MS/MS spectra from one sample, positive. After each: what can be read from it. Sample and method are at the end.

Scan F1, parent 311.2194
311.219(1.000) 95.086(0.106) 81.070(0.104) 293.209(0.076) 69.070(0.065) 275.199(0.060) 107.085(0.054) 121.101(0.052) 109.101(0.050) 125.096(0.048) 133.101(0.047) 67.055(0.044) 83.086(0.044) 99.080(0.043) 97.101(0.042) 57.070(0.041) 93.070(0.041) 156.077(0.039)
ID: No annotation. It comes off at 3.9 min.

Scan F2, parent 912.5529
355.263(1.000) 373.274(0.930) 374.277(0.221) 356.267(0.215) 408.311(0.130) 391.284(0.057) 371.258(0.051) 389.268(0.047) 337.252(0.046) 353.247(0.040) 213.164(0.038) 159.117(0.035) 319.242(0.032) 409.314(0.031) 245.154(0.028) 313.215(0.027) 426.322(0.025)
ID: No confident match or formula. It comes off at 3.7 min.

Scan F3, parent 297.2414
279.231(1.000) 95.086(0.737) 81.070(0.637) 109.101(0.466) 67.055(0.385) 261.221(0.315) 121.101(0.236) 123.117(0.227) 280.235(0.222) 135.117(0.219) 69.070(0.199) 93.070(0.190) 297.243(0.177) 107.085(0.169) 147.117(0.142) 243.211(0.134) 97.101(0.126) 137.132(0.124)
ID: Fragments: 279.231 C18H31O2+, 95.086 C7H11+. Composition C18H33O3+; not identified further. It comes off at 3.7 min.

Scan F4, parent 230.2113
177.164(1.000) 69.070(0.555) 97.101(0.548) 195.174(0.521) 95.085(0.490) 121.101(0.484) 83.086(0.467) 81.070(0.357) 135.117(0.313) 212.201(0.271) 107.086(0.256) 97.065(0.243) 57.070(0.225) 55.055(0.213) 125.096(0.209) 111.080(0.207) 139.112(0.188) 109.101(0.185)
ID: Assigned ions: 177.164 C13H21+, 69.070 C5H9+. Composition C13H28NO2+; not identified further. Likely class: Fatty Acyls. It comes off at 3.8 min.

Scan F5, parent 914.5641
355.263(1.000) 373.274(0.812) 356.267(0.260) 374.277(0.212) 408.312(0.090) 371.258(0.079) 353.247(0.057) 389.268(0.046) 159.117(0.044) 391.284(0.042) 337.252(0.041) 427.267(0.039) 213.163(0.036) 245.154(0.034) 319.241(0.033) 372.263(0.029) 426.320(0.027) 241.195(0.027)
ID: Not annotated. It comes off at 3.7 min.

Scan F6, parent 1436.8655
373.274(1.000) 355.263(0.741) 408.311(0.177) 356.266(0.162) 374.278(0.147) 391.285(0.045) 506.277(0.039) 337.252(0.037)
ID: No annotation. It comes off at 3.8 min.

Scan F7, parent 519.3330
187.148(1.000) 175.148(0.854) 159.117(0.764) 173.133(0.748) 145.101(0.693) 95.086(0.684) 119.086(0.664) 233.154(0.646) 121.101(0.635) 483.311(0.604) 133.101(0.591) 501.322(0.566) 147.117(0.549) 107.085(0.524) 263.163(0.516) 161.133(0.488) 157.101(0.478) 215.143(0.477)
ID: Peaks explained: 187.148 C14H19+, 175.148 C13H19+. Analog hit: Arjungenin | CC1(C)CCC2(C(=O)O)CCC3(C)C(=CCC4C5(C)CC(O)C(O)C(C)(CO)C5CCC43C)C2C1O | [M+H-H2O]+ | delta +31.9898 | +O2. Ion formula C30H47O7+. The scaffold is a hypothesis. It comes off at 3.8 min.

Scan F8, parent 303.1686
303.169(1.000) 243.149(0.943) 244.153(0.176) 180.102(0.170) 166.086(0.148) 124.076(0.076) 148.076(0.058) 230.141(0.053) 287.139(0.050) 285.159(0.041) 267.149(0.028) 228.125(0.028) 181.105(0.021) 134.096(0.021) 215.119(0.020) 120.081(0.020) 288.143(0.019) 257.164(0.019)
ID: Fragments: 287.139 C16H19N2O3+, 243.149 C15H19N2O+, 180.102 C10H14NO2+, 166.086 C9H12NO2+, 148.076 C9H10NO+, 124.076 C7H10NO+. Composition C17H23N2O3+; not identified further. Likely class: Tetrapyrroles and derivatives. May be an in-source fragment. It comes off at 3.9 min.

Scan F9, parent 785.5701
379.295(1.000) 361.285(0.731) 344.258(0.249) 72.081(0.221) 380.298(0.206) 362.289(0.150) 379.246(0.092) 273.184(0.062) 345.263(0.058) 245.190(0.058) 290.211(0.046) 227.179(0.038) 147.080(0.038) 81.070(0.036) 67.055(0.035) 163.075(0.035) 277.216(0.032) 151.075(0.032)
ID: Unassigned. It comes off at 4.0 min.

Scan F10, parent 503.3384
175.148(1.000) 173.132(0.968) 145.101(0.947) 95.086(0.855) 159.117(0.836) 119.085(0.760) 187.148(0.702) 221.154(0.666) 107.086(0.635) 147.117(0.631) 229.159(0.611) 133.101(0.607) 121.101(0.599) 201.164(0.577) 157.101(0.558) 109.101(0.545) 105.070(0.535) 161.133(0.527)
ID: Assigned ions: 175.148 C13H19+, 173.132 C13H17+, 145.101 C11H13+. C30H46O6, [M+H]+: ilexgeninA or an isomer (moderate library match). CC1CCC2(C(=O)O)CCC3(C)C(=CCC4C5(C)CCC(O)C(C)(C(=O)O)C5CCC43C)C2C1(C)O. Compound class: Lipids and lipid-like molecules / Prenol lipids. It comes off at 4.0 min.

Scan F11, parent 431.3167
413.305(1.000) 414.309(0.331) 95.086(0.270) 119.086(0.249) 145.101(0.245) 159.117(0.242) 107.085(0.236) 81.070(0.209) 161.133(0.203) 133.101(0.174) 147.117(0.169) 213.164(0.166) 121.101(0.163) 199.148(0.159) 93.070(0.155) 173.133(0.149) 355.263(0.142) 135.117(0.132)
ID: Peaks explained: 413.305 C27H41O3+, 145.101 C11H13+, 119.086 C9H11+, 95.086 C7H11+. Composition C27H43O4+; not identified further. It comes off at 3.8 min.

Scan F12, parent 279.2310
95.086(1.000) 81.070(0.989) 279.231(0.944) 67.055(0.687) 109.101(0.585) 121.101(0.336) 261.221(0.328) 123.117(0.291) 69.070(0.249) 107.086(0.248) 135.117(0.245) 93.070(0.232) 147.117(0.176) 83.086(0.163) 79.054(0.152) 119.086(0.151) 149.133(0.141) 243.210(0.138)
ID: Peaks explained: 261.221 C18H29O+, 123.117 C9H15+, 109.101 C8H13+, 95.086 C7H11+, 81.070 C6H9+, 67.055 C5H7+. Composition C18H31O2+; not identified further. Likely class: Fatty Acyls. It comes off at 3.8 min.

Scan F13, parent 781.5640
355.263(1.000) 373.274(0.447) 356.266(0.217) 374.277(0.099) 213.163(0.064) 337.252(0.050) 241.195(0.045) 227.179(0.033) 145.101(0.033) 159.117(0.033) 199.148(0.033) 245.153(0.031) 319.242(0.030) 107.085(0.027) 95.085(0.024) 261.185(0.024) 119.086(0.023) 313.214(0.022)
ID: Ion formula probably C48H77O8+. This ion alone may not settle the call. It comes off at 3.7 min.

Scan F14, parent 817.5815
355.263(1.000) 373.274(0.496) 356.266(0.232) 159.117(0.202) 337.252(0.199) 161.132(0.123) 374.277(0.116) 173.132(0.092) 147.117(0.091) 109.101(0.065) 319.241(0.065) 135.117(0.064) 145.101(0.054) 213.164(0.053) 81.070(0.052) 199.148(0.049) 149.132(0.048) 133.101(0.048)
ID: Assigned ions: 373.274 C24H37O3+, 355.263 C24H35O2+, 337.252 C24H33O+, 173.132 C13H17+, 161.132 C12H17+, 159.117 C12H15+. Composition C48H81O10+; not identified further. Likely class: Steroids and steroid derivatives. It comes off at 3.9 min.
Ranked candidates for C24H40O5 [2M+H]+: Muricholic acid, CC(CCC(=O)O)C1CCC2C3C(O)C(O)C4CC(O)CCC4(C)C3CCC12C (0.30) | other (0.70)

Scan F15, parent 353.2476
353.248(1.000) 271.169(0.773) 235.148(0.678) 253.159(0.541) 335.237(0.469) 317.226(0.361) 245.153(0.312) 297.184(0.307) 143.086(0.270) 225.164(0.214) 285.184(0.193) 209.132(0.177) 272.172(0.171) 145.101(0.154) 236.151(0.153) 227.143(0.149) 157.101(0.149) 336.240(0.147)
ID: Fragment formulas: 271.169 C18H23O2+, 235.148 C18H19+. Composition C24H33O2+; not identified further. Likely class: Steroids and steroid derivatives. It comes off at 4.0 min.

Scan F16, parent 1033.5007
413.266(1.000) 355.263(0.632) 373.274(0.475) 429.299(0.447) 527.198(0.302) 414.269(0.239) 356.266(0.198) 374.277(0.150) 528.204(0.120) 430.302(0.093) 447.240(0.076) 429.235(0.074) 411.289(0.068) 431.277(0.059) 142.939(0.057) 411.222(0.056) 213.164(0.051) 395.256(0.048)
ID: Unassigned. It comes off at 3.7 min.

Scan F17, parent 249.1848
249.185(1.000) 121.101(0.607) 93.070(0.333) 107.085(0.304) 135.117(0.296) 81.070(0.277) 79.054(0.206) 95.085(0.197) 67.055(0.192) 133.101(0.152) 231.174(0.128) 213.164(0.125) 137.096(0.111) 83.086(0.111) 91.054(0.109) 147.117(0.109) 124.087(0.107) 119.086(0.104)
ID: Composition C16H25O2+; not identified further. It comes off at 3.9 min.

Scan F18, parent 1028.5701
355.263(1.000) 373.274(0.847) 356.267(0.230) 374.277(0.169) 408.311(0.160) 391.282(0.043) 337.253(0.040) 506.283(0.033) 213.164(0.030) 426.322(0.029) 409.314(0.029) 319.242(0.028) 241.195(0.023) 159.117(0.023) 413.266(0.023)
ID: No confident match or formula. It comes off at 3.7 min.

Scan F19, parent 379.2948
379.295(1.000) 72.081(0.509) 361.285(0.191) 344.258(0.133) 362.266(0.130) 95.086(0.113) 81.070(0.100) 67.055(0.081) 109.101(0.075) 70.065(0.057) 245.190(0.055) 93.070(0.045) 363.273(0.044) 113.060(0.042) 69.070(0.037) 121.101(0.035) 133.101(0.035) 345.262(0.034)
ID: Peaks explained: 361.285 C22H37N2O2+, 344.258 C22H34NO2+, 95.086 C7H11+, 72.081 C4H10N+. C22H39N2O3+; most likely C22H38N2O3 as [M+H]+. No structure assigned. It comes off at 3.9 min.

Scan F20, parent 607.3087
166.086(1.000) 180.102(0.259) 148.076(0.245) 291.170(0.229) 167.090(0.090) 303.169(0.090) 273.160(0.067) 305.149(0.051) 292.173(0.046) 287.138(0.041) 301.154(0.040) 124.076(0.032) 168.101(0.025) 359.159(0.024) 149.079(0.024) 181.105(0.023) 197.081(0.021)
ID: Peaks explained: 303.169 C17H23N2O3+, 291.170 C16H23N2O3+, 273.160 C16H21N2O2+, 180.102 C10H14NO2+, 166.086 C9H12NO2+, 148.076 C9H10NO+. Composition C33H43N4O7+; not identified further. Likely class: Tetrapyrroles and derivatives. It comes off at 3.9 min.

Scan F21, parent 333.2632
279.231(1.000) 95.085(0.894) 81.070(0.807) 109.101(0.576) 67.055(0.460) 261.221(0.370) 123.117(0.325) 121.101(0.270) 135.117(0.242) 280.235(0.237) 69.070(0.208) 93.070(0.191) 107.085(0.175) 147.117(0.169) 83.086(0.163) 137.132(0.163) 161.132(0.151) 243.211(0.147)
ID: Fragment formulas: 279.231 C18H31O2+, 109.101 C8H13+, 95.085 C7H11+, 81.070 C6H9+. C18H37O5+; most likely C18H36O5 as [M+H]+. No structure assigned. Likely class: Fatty Acyls. It comes off at 3.7 min.
Ranked candidates for C18H36O5 [M+H]+: CCCCCC(O)C(O)CC(O)CCCCCCCCC(=O)O (in silico) (0.05) | 9,10,13-trihydroxystearic acid, CCCCCC(O)CCC(O)C(O)CCCCCCCC(=O)O (0.04) | 9,12,13-trihydroxyoctadecanoic acid, CCCCCC(O)C(O)CCC(O)CCCCCCCC(=O)O (in silico) (0.03) | other (0.88)

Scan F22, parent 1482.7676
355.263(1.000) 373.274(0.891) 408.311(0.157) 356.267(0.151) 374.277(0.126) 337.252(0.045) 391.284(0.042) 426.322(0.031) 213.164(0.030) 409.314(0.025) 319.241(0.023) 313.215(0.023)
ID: Not annotated. It comes off at 3.7 min.

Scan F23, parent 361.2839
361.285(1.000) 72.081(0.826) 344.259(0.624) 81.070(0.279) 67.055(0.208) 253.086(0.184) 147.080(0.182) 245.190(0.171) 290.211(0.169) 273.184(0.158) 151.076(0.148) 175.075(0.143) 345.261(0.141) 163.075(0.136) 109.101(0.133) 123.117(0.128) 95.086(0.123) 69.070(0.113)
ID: Fragments: 344.259 C22H34NO2+, 81.070 C6H9+, 72.081 C4H10N+, 67.055 C5H7+. Composition C22H37N2O2+; not identified further. It comes off at 4.0 min.

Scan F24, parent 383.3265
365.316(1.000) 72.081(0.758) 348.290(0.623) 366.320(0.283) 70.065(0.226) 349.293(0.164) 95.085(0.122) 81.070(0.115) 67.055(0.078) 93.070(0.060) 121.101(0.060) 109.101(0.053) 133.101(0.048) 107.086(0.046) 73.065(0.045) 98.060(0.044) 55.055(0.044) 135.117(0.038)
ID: Assigned ions: 365.316 C22H41N2O2+, 72.081 C4H10N+. C22H43N2O3+; most likely C22H42N2O3 as [M+H]+. No structure assigned. It comes off at 4.0 min.

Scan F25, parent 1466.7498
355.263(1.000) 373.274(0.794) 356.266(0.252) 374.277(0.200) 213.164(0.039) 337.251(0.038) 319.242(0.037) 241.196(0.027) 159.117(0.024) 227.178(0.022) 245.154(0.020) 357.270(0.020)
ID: Unassigned. It comes off at 3.7 min.

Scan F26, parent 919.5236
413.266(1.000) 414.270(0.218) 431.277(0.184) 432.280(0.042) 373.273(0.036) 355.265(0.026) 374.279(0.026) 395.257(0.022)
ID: Unknown. It comes off at 3.8 min.

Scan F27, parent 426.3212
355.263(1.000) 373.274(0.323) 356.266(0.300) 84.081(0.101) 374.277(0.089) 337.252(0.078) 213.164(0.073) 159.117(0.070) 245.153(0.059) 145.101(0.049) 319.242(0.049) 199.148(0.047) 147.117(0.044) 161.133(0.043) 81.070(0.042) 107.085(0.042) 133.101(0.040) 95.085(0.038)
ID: Peaks explained: 373.274 C24H37O3+, 355.263 C24H35O2+, 337.252 C24H33O+, 213.164 C16H21+, 159.117 C12H15+, 145.101 C11H13+. Composition C24H44NO5+; not identified further. Likely class: Steroids and steroid derivatives. It comes off at 3.7 min.

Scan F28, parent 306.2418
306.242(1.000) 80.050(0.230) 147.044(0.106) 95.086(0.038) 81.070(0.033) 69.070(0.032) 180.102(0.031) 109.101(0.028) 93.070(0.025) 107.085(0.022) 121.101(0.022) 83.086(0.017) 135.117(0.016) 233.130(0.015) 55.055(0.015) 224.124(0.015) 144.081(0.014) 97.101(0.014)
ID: Main product ions: 180.102 C10H14NO2+, 147.044 C9H7O2+, 95.086 C7H11+, 81.070 C6H9+, 80.050 C5H6N+, 69.070 C5H9+. Composition C19H32NO2+; not identified further. It comes off at 3.8 min.

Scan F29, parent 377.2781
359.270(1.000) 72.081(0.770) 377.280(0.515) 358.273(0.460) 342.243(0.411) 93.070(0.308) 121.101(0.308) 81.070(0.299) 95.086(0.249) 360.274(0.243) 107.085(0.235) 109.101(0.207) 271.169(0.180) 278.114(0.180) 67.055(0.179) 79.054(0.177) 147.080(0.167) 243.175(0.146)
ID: C22H37N2O3+; most likely C22H36N2O3 as [M+H]+. No structure assigned. It comes off at 3.7 min.

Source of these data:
Organism: Mus musculus
MS platform: Q Exactive
Study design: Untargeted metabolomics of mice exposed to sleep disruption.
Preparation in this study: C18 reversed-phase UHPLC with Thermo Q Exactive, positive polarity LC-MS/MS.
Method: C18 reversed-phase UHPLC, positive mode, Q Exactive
Strain: C57BL/6N
Treatment: sleep disruption (group not specified)
Data set: ONR MouseStudy
Keywords: Sleep disruption
Repository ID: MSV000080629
